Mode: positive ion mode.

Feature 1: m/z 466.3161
209.133 ... 12 C16H17+, 227.143 ... 15 C16H19O+, 319.244 ... 21 C24H31+ (C2H13NO6 lost), 337.252 ... 46 C24H33O+ (C2H11NO5 lost), 338.257 ... 13, 412.286 ... 100 C26H38NO3+ (3 H2O lost), 413.288 ... 30, 430.296 ... 60 C26H40NO4+ (2 H2O lost), 431.297 ... 22, 448.302 ... 22
Assignment: [M+H]+, C26H43NO6, CC(CCC(=O)NCC(=O)O)C1CCC2C3C(O)CC4CC(O)CCC4(C)C3CC(O)C12C, glycocholic acid [level 2]. Belongs to Steroids and steroid derivatives. RT 319 s.

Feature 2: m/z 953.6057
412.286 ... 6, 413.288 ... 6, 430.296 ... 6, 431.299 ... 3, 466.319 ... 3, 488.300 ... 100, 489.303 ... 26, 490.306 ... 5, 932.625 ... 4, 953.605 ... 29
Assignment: Composition C52H86N2NaO12+; not identified further. Class: Steroids and steroid derivatives. (p = 1.00). RT 339 s.

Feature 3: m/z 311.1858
111.044 ... 10 C6H7O2+, 153.055 ... 24 C8H9O3+ (C9H18O2 lost), 181.123 ... 13 C11H17O2+ (C6H10O3 lost), 191.107 ... 16 C12H15O2+ (C5H12O3 lost), 209.118 ... 62 C12H17O3+ (C5H10O2 lost), 237.114 ... 100 C13H17O4+ (C4H10O lost), 238.115 ... 12, 255.124 ... 56 C13H19O5+ (C4H8 lost), 293.174 ... 19 C17H25O4+ (H2O lost), 311.186 ... 32 C17H27O5+ (precursor)
Assignment: Ion formula probably C17H27O5+. (p = 0.89). RT 378 s.

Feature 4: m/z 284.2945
95.088 ... 17, 109.101 ... 13 C8H13+ (C10H25NO lost), 153.052 ... 9, 163.149 ... 10, 173.062 ... 7, 224.216 ... 8, 239.193 ... 7, 266.285 ... 100 C18H36N+ (H2O lost), 267.290 ... 21, 284.295 ... 83 C18H38NO+ (precursor)
Assignment: Likely formula C18H37NO ([M+H]+, ion C18H38NO+). (p = 0.97). RT 446 s.

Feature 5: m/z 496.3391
104.108 ... 12 C5H14NO+, 124.999 ... 9 C2H6O4P+, 166.064 ... 5 C5H13NO3P+, 184.073 ... 63 C5H15NO4P+, 185.077 ... 8, 353.265 ... 7, 478.327 ... 7 C24H49NO6P+ (H2O lost), 493.314 ... 43, 494.319 ... 36, 496.339 ... 100 C24H51NO7P+ (precursor)
Assignment: [M+H]+ of LPC 16:0, C24H50NO7P (rule-based lipid annotation). RT 457 s.

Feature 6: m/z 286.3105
156.099 ... 4, 184.071 ... 5, 195.170 ... 5, 247.167 ... 3, 266.282 ... 5, 268.300 ... 100 C18H38N+ (H2O lost), 269.301 ... 12, 270.280 ... 5 C17H36NO+ (CH4 lost), 284.295 ... 4, 286.310 ... 73 C18H40NO+ (precursor)
Assignment: Likely formula C18H39NO ([M+H]+, ion C18H40NO+). (p = 0.94). RT 462 s.

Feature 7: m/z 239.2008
95.086 ... 5 C7H11+ (C8H16O2 lost), 109.065 ... 5 C7H9O+ (C8H18O lost), 123.118 ... 5 C9H15+ (C6H12O2 lost), 137.133 ... 4 C10H17+ (C5H10O2 lost), 155.107 ... 4 C9H15O2+ (C6H12 lost), 183.138 ... 41 C11H19O2+ (C4H8 lost), 193.196 ... 3 C14H25+ (CH2O2 lost), 237.185 ... 7, 237.220 ... 11, 239.201 ... 100 C15H27O2+ (precursor)
Assignment: Composition C15H27O2+; not identified further. (p = 0.99). RT 501 s.

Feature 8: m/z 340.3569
129.068 ... 6, 135.118 ... 6 C10H15+, 224.237 ... 6 C15H30N+ (C7H16O lost), 320.333 ... 26, 322.347 ... 92 C22H44N+ (H2O lost), 323.350 ... 32, 338.108 ... 6, 338.301 ... 8, 338.343 ... 6, 340.358 ... 100 C22H46NO+ (precursor)
Assignment: Composition C22H46NO+; not identified further. (p = 0.91). RT 512 s.

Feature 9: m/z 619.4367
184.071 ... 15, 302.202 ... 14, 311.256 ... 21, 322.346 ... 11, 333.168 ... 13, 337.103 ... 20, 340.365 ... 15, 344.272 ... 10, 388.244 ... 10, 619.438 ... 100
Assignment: Not annotated. RT 521 s.

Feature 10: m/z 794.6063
171.121 ... 6, 184.074 ... 100 C5H15NO4P+, 185.073 ... 15, 317.007 ... 5, 355.281 ... 7, 385.281 ... 5, 506.302 ... 6, 636.394 ... 5, 791.555 ... 7, 794.604 ... 29 C46H85NO7P+ (precursor)
Assignment: Lipid: PC O-38:5 (C46H84NO7P, [M+H]+). RT 524 s.

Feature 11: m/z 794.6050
89.110 ... 6, 184.073 ... 100 C5H15NO4P+, 185.077 ... 21, 256.964 ... 5, 337.106 ... 9, 341.267 ... 5 C20H37O4+, 542.889 ... 5, 761.466 ... 5, 791.567 ... 5, 792.520 ... 5
Assignment: Level 3: PC O-38:5 | C46H84NO7P | [M+H]+. RT 527 s.

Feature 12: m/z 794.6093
184.074 ... 100 C5H15NO4P+, 185.077 ... 6, 337.105 ... 6, 338.258 ... 5, 441.266 ... 5, 508.321 ... 6 C28H47NO5P+, 775.543 ... 6, 792.518 ... 6, 792.618 ... 5, 794.603 ... 27 C46H85NO7P+ (precursor)
Assignment: ether phosphatidylcholine; PC O-38:5; C46H84NO7P; [M+H]+. Sum composition; the individual chains are not resolved. RT 534 s.

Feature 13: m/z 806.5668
125.002 ... 6, 168.078 ... 6 C5H15NO3P+, 184.074 ... 100 C5H15NO4P+, 335.218 ... 6, 337.105 ... 7, 418.295 ... 9 C25H40NO4+, 489.084 ... 7, 803.520 ... 7, 804.554 ... 7, 806.566 ... 18 C46H81NO8P+ (precursor)
Assignment: Fragments are those of a phosphatidylcholine. Mass fits PC 38:6, C46H80NO8P, as [M+H]+. Sum composition; the individual chains are not resolved. RT 568 s.

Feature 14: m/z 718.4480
168.079 ... 11 C5H15NO3P+, 184.073 ... 59 C5H15NO4P+, 185.078 ... 13, 486.285 ... 14, 546.303 ... 21, 598.406 ... 12 C36H57NO4P+ (C4H8O4 lost), 658.426 ... 32 C38H61NO6P+ (C2H4O2 lost), 659.433 ... 12, 716.436 ... 19, 718.450 ... 100 C40H65NO8P+ (precursor)
Assignment: PC 32:8, C40H64NO8P, [M+H]+; phosphatidylcholine by its class-specific fragments. RT 578 s.

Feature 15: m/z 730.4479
152.054 ... 8, 184.073 ... 59 C5H15NO4P+, 300.158 ... 12, 339.285 ... 10, 498.285 ... 10, 558.298 ... 25 C31H45NO6P+ (C10H20O2 lost), 670.428 ... 21 C39H61NO6P+ (C2H4O2 lost), 671.424 ... 9, 728.520 ... 10, 730.448 ... 100 C41H65NO8P+ (precursor)
Assignment: Level 4: C41H65NO8P+. RT 589 s.

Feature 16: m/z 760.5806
146.121 ... 3, 168.078 ... 10 C5H15NO3P+, 184.074 ... 100 C5H15NO4P+, 185.077 ... 9, 186.083 ... 4, 508.343 ... 4 C25H51NO7P+, 757.572 ... 5, 758.493 ... 6, 758.580 ... 5, 760.581 ... 31 C42H83NO8P+ (precursor)
Assignment: phosphatidylcholine; PC 34:1; C42H82NO8P; [M+H]+. RT 598 s.

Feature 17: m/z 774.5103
184.073 ... 24 C5H15NO4P+, 249.115 ... 10, 277.108 ... 17 C15H17O5+, 288.159 ... 9, 295.117 ... 23, 306.174 ... 12, 334.166 ... 22, 714.488 ... 16 C42H69NO6P+ (C2H4O2 lost), 772.496 ... 34, 774.510 ... 100 C44H73NO8P+ (precursor)
Assignment: [M+H]+ of PC 36:8, C44H72NO8P (rule-based lipid annotation). RT 644 s.

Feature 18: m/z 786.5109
184.075 ... 19, 300.162 ... 9 C18H22NO3+, 318.171 ... 7, 346.166 ... 18 C19H24NO5+, 614.366 ... 7, 666.470 ... 6, 726.491 ... 15 C43H69NO6P+ (C2H4O2 lost), 727.509 ... 15 C44H72O6P+ (CHNO2 lost), 728.527 ... 7, 786.513 ... 100 C45H73NO8P+ (precursor)
Assignment: Precursor ion composition C45H73NO8P+; no structure assigned. RT 656 s.

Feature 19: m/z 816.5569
184.074 ... 33 C5H15NO4P+, 323.117 ... 20, 644.413 ... 21, 645.414 ... 14, 647.376 ... 33 C36H56O8P+ (C11H23N lost), 707.391 ... 13, 756.536 ... 14 C45H75NO6P+ (C2H4O2 lost), 759.496 ... 24 C44H72O8P+ (C3H7N lost), 814.547 ... 46, 816.558 ... 100 C47H79NO8P+ (precursor)
Assignment: Formula only (level 4): ion C47H79NO8P+; adduct uncertain. RT 660 s.

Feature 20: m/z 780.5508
184.074 ... 100 C5H15NO4P+, 185.077 ... 14, 300.164 ... 16, 318.168 ... 7 C11H29NO7P+, 346.163 ... 6, 592.384 ... 8, 610.402 ... 11, 614.432 ... 13, 778.551 ... 8, 780.552 ... 49 C44H79NO8P+ (precursor)
Assignment: phosphatidylcholine; PC 36:5; C44H78NO8P; [M+H]+. RT 667 s.

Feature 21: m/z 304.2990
91.054 ... 6 C7H7+, 109.075 ... 10, 145.102 ... 5 C11H13+ (C10H25N lost), 147.120 ... 7, 161.132 ... 5 C12H17+ (C9H21N lost), 212.237 ... 33 C14H30N+ (C7H8 lost), 249.757 ... 7, 286.270 ... 7, 304.300 ... 100 C21H38N+ (precursor)
Assignment: Composition C21H38N+; not identified further. Class: Benzene and substituted derivatives. (p = 0.99). RT 670 s.

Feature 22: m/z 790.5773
184.073 ... 11 C5H15NO4P+, 323.112 ... 10, 397.182 ... 8, 509.307 ... 9 C28H46O6P+, 678.453 ... 15 C38H65NO7P+ (C8H16 lost), 679.468 ... 12 C39H68O7P+ (C7H13N lost), 729.530 ... 10, 786.554 ... 11, 787.061 ... 8, 790.580 ... 100 C46H81NO7P+ (precursor)
Assignment: Lipid: PC O-38:7 (C46H80NO7P, [M+H]+). RT 730 s.

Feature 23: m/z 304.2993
91.053 ... 12 C7H7+, 124.075 ... 6, 212.238 ... 22 C14H30N+ (C7H8 lost), 213.240 ... 5, 304.302 ... 100 C21H38N+ (precursor)
Assignment: Benzododecinium, CCCCCCCCCCCC[N+](C)(C)Cc1ccccc1 or a close isomer (C21H38N, [M]+). Class: Benzene and substituted derivatives. (p = 0.94). RT 769 s.
Ranked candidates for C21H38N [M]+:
- Benzododecinium, CCCCCCCCCCCC[N+](C)(C)Cc1ccccc1 (0.94)
- other (0.06)

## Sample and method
Sample origin: Tunicata
Instrument: Bruker Maxis qTOF
Study design: Extracts of South African tunicates were profiled by LC-MS/MS for molecular networking. The runs are individual collected specimens with no designed comparison.
Preparation in this study: Tunicate extracts analysed on a Bruker Maxis qTOF mass spectrometer.
Material: tunicate extract
Setting: South Africa marine collection
Method: Bruker Maxis qTOF
Project: South African Tunicate Collection
Repository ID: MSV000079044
